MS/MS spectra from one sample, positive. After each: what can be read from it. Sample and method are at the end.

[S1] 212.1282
strong (>30%): 212.1280 [precursor] 194.1181 [C11H16NO2+] 189.0308 180.0257 126.0914 [C7H12NO+] 83.0857 [C6H11+]
medium (5-30%): 168.0443 166.1224 [C10H16NO+] 166.0271 152.1067 [C9H14NO+] 138.1280 [C9H16N+] 124.1118 [C8H14N+] 98.0599 [C5H8NO+] 88.0754 [C4H10NO+] 56.9653 55.0548 [C4H7+]
weak (<5%): 203.0058 195.1018 [C11H15O3+] 171.0185 127.0946 98.9845 97.1012 [C7H13+] 82.0266 81.0703 69.0701 [C5H9+]
Result: Composition C11H18NO3+; not identified further. tR 3.2 min.

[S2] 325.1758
strong (>30%): 126.0914 [C7H12NO+]
medium (5-30%): 200.0922 [C9H14NO4+] 182.0812 [C9H12NO3+] 165.0550 [C9H9O3+] 164.0707 [C9H10NO2+] 136.0759 [C8H10NO+] 83.0857 [C6H11+] 55.0548 [C4H7+]
weak (<5%): 183.0655 137.0597 127.0951 86.0966
Result: Ion formula probably C16H25N2O5+. tR 2.9 min.

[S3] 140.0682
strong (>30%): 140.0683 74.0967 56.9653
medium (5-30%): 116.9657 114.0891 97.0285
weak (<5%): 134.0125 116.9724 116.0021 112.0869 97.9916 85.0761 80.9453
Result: Not annotated. tR 3.2 min.

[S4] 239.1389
strong (>30%): 126.0914 [C7H12NO+] 83.0857 [C6H11+] 55.0548 [C4H7+]
weak (<5%): 239.1416 [precursor] 221.1295 178.1228 109.1013 70.0654
Result: Composition C12H19N2O3+; not identified further. tR 3.2 min.

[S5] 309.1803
strong (>30%): 291.1698 [C16H23N2O3+] 126.0914 [C7H12NO+] 83.0857 [C6H11+]
medium (5-30%): 309.1798 [precursor] 166.0864 [C9H12NO2+] 55.0547 [C4H7+]
weak (<5%): 292.1742 184.0971 165.0743 164.0705 151.0753 138.0916 127.0947
Result: Best formula C16H24N2O4 as [M+H]+; not identified further. tR 3.1 min.

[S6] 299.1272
strong (>30%): 281.1163 [C18H17O3+] 179.0341 [C9H7O4+] 123.0443 [C7H7O2+]
medium (5-30%): 197.0452 171.0810 [C12H11O+] 161.0598 [C10H9O2+] 149.0600 [C9H9O2+] 137.0599 [C8H9O2+] 133.0648 [C9H9O+] 121.0646 [C8H9O+] 107.0490 [C7H7O+] 86.0966
weak (<5%): 173.0596 157.0648 [C11H9O+] 145.0653 129.9091 120.0812 107.0849 103.0612 97.0650 91.0543 70.0655
Result: Ion C18H19O4+, likely [M+H]+ of C18H18O4; structure open. tR 2.9 min.
Possible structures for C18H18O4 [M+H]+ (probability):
  Enterolactone, O=C1OCC(Cc2cccc(O)c2)C1Cc1cccc(O)c1 39%
  other 61%

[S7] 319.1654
strong (>30%): 319.1651 [precursor] 301.1542 [C17H21N2O3+] 257.1648 [C16H21N2O+]
medium (5-30%): 302.1570 286.1297 283.1437 [C17H19N2O2+] 273.1602 [C16H21N2O2+] 258.1688 256.1326 [C16H18NO2+] 255.1491 [C16H19N2O+] 247.1443 [C14H19N2O2+] 246.1362 [C14H18N2O2+•] 164.0706 [C9H10NO2+] 162.0917 [C10H12NO+] 150.0913 [C9H12NO+] 124.0756 [C7H10NO+] 120.0807 [C8H10N+]
weak (<5%): 242.1415 241.1336 240.1390 231.1127 228.1262 227.1182 214.1225 202.1230 196.0972 195.0890 190.0864 [C11H12NO2+] 182.0806 178.0866 138.0916 136.0755 134.0964 111.0805
Result: Ion C17H23N2O4+, likely [M+H]+ of C17H22N2O4; structure open. tR 3.1 min.

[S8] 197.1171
strong (>30%): 161.0959 [C11H13O+] 151.1115 [C10H15O+] 133.1012 [C10H13+] 109.1012 [C8H13+] 91.0543 [C7H7+]
medium (5-30%): 197.1176 [precursor] 179.1067 [C11H15O2+] 174.9854 144.9666 143.0856 [C11H11+] 137.0961 [C9H13O+] 131.9744 126.9554 124.0758 119.0853 [C9H11+] 113.9637 113.0597 [C6H9O2+] 109.0649 [C7H9O+] 107.0855 [C8H11+] 105.0700 [C8H9+] 95.0492 [C6H7O+] 93.0698 [C7H9+] 85.0651 [C5H9O+] 83.0495 [C5H7O+] 81.0699 [C6H9+] 79.0540 [C6H7+] 72.9374 67.0546 [C5H7+]
weak (<5%): 119.9503 78.8916
Result: Composition C11H17O3+; not identified further. tR 2.9 min.
Possible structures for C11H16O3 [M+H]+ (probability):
  Loliolide, CC1(C)CC(O)CC2(C)OC(=O)C=C12 26%
  1-oxacyclododec-9-ene-2,12-dione, O=C1CC=CCCCCCCC(=O)O1 4%
  other 70%

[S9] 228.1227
strong (>30%): 182.1176 [C10H16NO2+]
medium (5-30%): 140.0710 [C7H10NO2+] 126.0549 [C6H8NO2+] 114.0549 [C5H8NO2+]
weak (<5%): 183.1209 181.9509 163.9408
Result: Ion C11H18NO4+, likely [M+H]+ of C11H17NO4; structure open. tR 3.2 min.
Possible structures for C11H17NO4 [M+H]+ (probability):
  2-(2,6-dioxopiperidin-1-yl)-4-methylpentanoic acid, CC(C)CC(C(=O)O)N1C(=O)CCCC1=O 15%
  2-(2,6-dioxopiperidin-1-yl)-3-methylpentanoic acid, CCC(C)C(C(=O)O)N1C(=O)CCCC1=O 14%
  2-(2,6-dioxopiperidin-1-yl)hexanoic acid, CCCCC(C(=O)O)N1C(=O)CCCC1=O 8%
  other 63%

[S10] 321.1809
strong (>30%): 321.1807 [precursor] 196.0968 [C10H14NO3+]
medium (5-30%): 303.1697 [C17H23N2O3+] 178.0863 [C10H12NO2+] 126.0913 [C7H12NO+] 108.0808 [C7H10N+] 83.0856 [C6H11+] 55.0548 [C4H7+]
weak (<5%): 276.1577 261.1585 197.1002 168.1018 150.0916 136.0755
Result: Ion formula probably C17H25N2O4+. tR 3.1 min.

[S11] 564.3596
strong (>30%): 133.0861 [C6H13O3+ from *CCOCCOCCO] 89.0598 [C4H9O2+ from *CCOCCO]
medium (5-30%): 547.3361 177.1124 [C8H17O4+ from *CCOCCOCCOCCO] 87.0442 [C4H7O2+]
weak (<5%): 131.0701 [C6H11O3+] 107.0700 86.0965
Result: Level 2: dodecaethylene glycol | C24H50O13 | [M+NH4]+ | OCCOCCOCCOCCOCCOCCOCCOCCOCCOCCOCCOCCO. tR 3.0 min.

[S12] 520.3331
strong (>30%): 133.0860 [C6H13O3+ from *CCOCCOCCO] 89.0598 [C4H9O2+ from *CCOCCO]
medium (5-30%): 503.3061 [C22H47O12+] 177.1122 [C8H17O4+ from *CCOCCOCCOCCO] 87.0442 [C4H7O2+]
weak (<5%): 447.3452 221.1385 [C10H21O5+ from *CCOCCOCCOCCOCCO] 131.0705 [C6H11O3+] 107.0704
Result: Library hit: undecaethylene glycol; C22H46O12; [M+NH4]+; O(CCOCCOCCOCCOCCO)CCOCCOCCOCCOCCOCCO. tR 2.9 min.

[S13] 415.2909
strong (>30%): 86.0966 [C5H12N+] 72.0811 [C4H10N+]
medium (5-30%): 350.2376 335.1344 245.1860 [C12H25N2O3+] 185.1285 [C9H17N2O2+] 171.1131 [C8H15N2O2+] 166.0861 [C9H12NO2+] 157.1341 [C8H17N2O+] 143.1181 [C7H15N2O+] 120.0809 [C8H10N+] 84.0812 [C5H10N+] 70.0654 [C4H8N+]
weak (<5%): 147.1141 133.0859 97.0663 87.0999 55.0548
Result: Ion C20H39N4O5+, likely [M+H]+ of C20H38N4O5; structure open. tR 3.0 min.

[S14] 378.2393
strong (>30%): 185.1649 [C10H21N2O+] 86.0966 [C5H12N+] 72.0811 [C4H10N+]
medium (5-30%): 323.1975 [C17H27N2O4+] 265.1547 [C14H21N2O3+] 253.1183 [C12H17N2O4+] 235.1083 [C12H15N2O3+] 213.1598 [C11H21N2O2+] 200.1282 [C10H18NO3+] 168.1017 [C9H14NO2+] 166.0867 [C9H12NO2+] 120.0809 [C8H10N+]
weak (<5%): 324.2008 194.1055 186.1692 129.1019 126.0919 [C7H12NO+] 108.0808 70.0655
Result: Ion C20H32N3O4+, likely [M+H]+ of C20H31N3O4; structure open. tR 3.0 min.
Possible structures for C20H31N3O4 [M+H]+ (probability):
  Ile-Val-Phe, CCC(C)C(N)C(=O)NC(C(=O)NC(Cc1ccccc1)C(=O)O)C(C)C 44%
  Leu-Val-Phe, CC(C)CC(N)C(=O)NC(C(=O)NC(Cc1ccccc1)C(=O)O)C(C)C 4%
  Val-Ile-Phe, CCC(C)C(NC(=O)C(N)C(C)C)C(=O)NC(Cc1ccccc1)C(=O)O 3%
  other 49%

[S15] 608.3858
strong (>30%): 133.0860 [C6H13O3+] 89.0598 [C4H9O2+]
medium (5-30%): 177.1123 [C8H17O4+] 87.0442 [C4H7O2+]
weak (<5%): 591.3578 447.3477 221.1384 [C10H21O5+] 175.0968 131.0706 107.0704 86.0965
Result: Level 3: C26H54O14 | [M+NH4]+ | HO-PEG13-OH or isomer | O(CCOCCOCCOCCOCCOCCO)CCOCCOCCOCCOCCOCCOCCO. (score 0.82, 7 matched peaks). tR 3.1 min.

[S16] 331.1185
strong (>30%): 149.0599 [C9H9O2+]
medium (5-30%): 313.1067 [C18H17O5+] 295.0963 [C18H15O4+] 253.1313 165.0549 [C9H9O3+] 161.0599 [C10H9O2+] 123.0442 [C7H7O2+]
weak (<5%): 280.0724 277.0847 150.0634 121.0650 86.0967 70.0655
Result: Ion C18H19O6+, likely [M+H]+ of C18H18O6; structure open. tR 3.0 min.
Possible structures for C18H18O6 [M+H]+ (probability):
  3,4-bis[(3,4-dihydroxyphenyl)methyl]oxolan-2-one, O=C1OCC(Cc2ccc(O)c(O)c2)C1Cc1ccc(O)c(O)c1 13%
  O=C1OCC(Cc2cc(O)cc(O)c2)C1Cc1cc(O)cc(O)c1 (in silico) 6%
  other 81%

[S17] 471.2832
strong (>30%): 243.1340 [C11H19N2O4+] 229.1548 [C11H21N2O3+] 215.1393 [C10H19N2O3+] 86.0966 [C5H12N+] 70.0655 [C4H8N+]
medium (5-30%): 266.7605 258.0266 218.8212 116.0708 [C5H10NO2+] 110.0708 [C5H8N3+] 93.1165 89.9814 [CNO4+] 84.0808 [C5H10N+] 72.0810 [C4H10N+] 57.9901
weak (<5%): 55.0472
Result: Ion C22H39N4O7+, likely [M+H]+ of C22H38N4O7; structure open. tR 3.0 min.

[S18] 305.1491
strong (>30%): 180.1019 [C10H14NO2+] 164.0708 [C9H10NO2+]
medium (5-30%): 287.1384 [C16H19N2O3+] 245.1277 [C14H17N2O2+] 182.0814 [C9H12NO3+] 181.1055 138.0914 [C8H12NO+] 136.0760 [C8H10NO+] 129.1017 [C6H13N2O+] 126.0913 [C7H12NO+] 86.0965 [C5H12N+] 70.0655 [C4H8N+]
weak (<5%): 202.1489 178.9201 152.0719 120.0578 72.0811 [C4H10N+] 55.0546
Result: Ion formula probably C16H21N2O4+. tR 2.9 min.

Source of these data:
Sample origin: Rattus norvegicus
Mass spectrometer: maXis
This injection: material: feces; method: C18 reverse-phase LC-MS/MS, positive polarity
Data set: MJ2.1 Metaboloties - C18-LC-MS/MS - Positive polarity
